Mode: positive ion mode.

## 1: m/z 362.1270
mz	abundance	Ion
231.0323	999	C9H11O5S+ (loss of C6H13NO2)
151.0755	854	C9H11O2+
247.1329	294
327.0898	244	C15H19O6S+ (loss of H2O + NH3)
345.1006	178	C15H21O7S+ (loss of NH3)
127.0754	121	C7H11O2+
265.1437	120	C15H21O4+ (loss of H3NO3S)
229.1230	103
The ion is C15H24NO7S+. Another ion of the same compound would help confirm this. tR 3.5 min.

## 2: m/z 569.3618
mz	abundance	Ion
134.0268	999	C4H8NO2S+
56.0500	417	C3H6N+
515.3237	111
179.0851	104
569.3636	96	precursor
533.3412	92	C30H49N2O4S+ (loss of 2 H2O)
88.0216	91	C3H6NS+
544.2855	83
135.1416	69
288.0015	67
96.8795	60
77.0671	54
50.9334	52
Ion C30H53N2O6S+, likely [M+H]+ of C30H52N2O6S; structure open. Class: Steroids and steroid derivatives. tR 3.7 min.

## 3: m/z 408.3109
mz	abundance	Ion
215.1070	999	C14H15O2+ (loss of C10H27NO2)
105.0700	378	C8H9+
170.0607	189	C11H8NO+
137.0601	180	C8H9O2+
216.1102	69
85.0287	45	C4H5O2+
100.0759	38
117.9516	35
Tentative composition C24H42NO4+. tR 3.8 min.

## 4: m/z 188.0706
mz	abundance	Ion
146.0602	999	C9H8NO+ (loss of C2H2O)
174.0552	429	C10H8NO2+ (loss of CH2)
188.0703	340	precursor
88.0216	182
147.0636	37
The ion is C11H10NO2+. tR 3.8 min.

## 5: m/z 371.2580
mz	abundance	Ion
353.2471	999	C24H33O2+ (loss of H2O)
371.2596	918	precursor
145.1013	261	C11H13+
133.1014	261	C10H13+
159.1171	252	C12H15+
95.0856	229	C7H11+
335.2363	218	C24H31O+ (loss of 2 H2O)
173.1327	139	C13H17+ (loss of C11H18O3)
161.1333	138	C12H17+
121.1015	130	C9H13+
81.0701	126	C6H9+
147.1173	123	C11H15+
253.1944	121
157.1014	114	C12H13+
197.1321	113	C15H17+ (loss of C9H18O3)
107.0857	111	C8H11+
135.1168	106	C10H15+
109.1013	106	C8H13+
183.1174	105	C14H15+ (loss of C10H20O3)
93.0699	103	C7H9+
213.1637	102
131.0856	101	C10H11+
175.1114	96
211.1484	95	C16H19+ (loss of C8H16O3)
171.1171	92	C13H15+
255.2124	86
311.2002	84
119.0856	78	C9H11+
Level 3: related to the [M+H-H2O]+ ion of Deoxycholic acid, CC(CCC(=O)O)C1CCC2C3CCC4CC(O)CCC4(C)C3CC(O)C12C, with -H4 (-4.0313 Da). That gives C24H35O3+. Treat the relationship as a lead only. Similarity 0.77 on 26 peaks. tR 3.9 min.

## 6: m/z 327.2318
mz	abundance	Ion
327.2316	999	precursor
253.1949	716	C19H25+ (loss of C3H6O2)
159.1171	288	C12H15+ (loss of C10H16O2)
107.0858	189	C8H11+
202.0843	188
121.1012	187	C9H13+
171.1170	110	C13H15+ (loss of C9H16O2)
81.0702	109	C6H9+
95.0856	107	C7H11+
161.1327	102	C12H17+ (loss of C10H14O2)
105.0699	93	C8H9+
145.1011	93	C11H13+ (loss of C11H18O2)
173.1327	89	C13H17+ (loss of C9H14O2)
309.2219	87	C22H29O+ (loss of H2O)
109.1016	86	C8H13+
93.0701	84	C7H9+
282.1116	71
147.1178	68	C11H15+ (loss of C11H16O2)
281.2251	67
143.0854	63	C11H11+ (loss of C11H20O2)
177.0911	59	C11H13O2+ (loss of C11H18)
131.0858	55	C10H11+ (loss of C12H20O2)
117.0703	52	C9H9+
199.1488	49	C15H19+ (loss of C7H12O2)
251.1797	49	C19H23+ (loss of C3H8O2)
149.0960	48	C10H13O+ (loss of C12H18O)
239.1815	47
288.7446	47
The ion is C22H31O2+. Class: Steroids and steroid derivatives. tR 3.9 min.

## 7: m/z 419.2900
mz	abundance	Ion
180.1020	999	C10H14NO2+
114.0914	336	C6H12NO+
419.2883	304	precursor
401.2823	99
93.0699	93	C7H9+
253.1582	86
121.1010	77	C9H13+
107.0856	71	C8H11+
81.0700	71	C6H9+
225.1638	69	C17H21+ (loss of C7H18N2O4)
131.1180	68	C6H15N2O+
348.9388	58
79.0544	57	C6H7+
140.0036	49
145.1013	48	C11H13+
261.0785	46
87.0433	45	C4H7O2+
The ion is C24H39N2O4+. tR 3.9 min.

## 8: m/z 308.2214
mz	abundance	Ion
308.2217	999	precursor
290.2108	286	C18H28NO2+ (loss of H2O)
263.0814	54
291.2133	41
105.0704	32	C8H9+
The ion is C18H30NO3+. tR 3.9 min.
Chance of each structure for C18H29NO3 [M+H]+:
- 24% O=C(O)CC1(CN2CC3(CCCCC3)CC2=O)CCCCC1
- 76% other

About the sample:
Species: Rattus norvegicus
Acquired on: Q Exactive
Preparation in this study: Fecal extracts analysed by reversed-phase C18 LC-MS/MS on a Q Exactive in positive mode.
Treatment: control diet
Material: feces
Title: ONR Primary - Rat - fecal
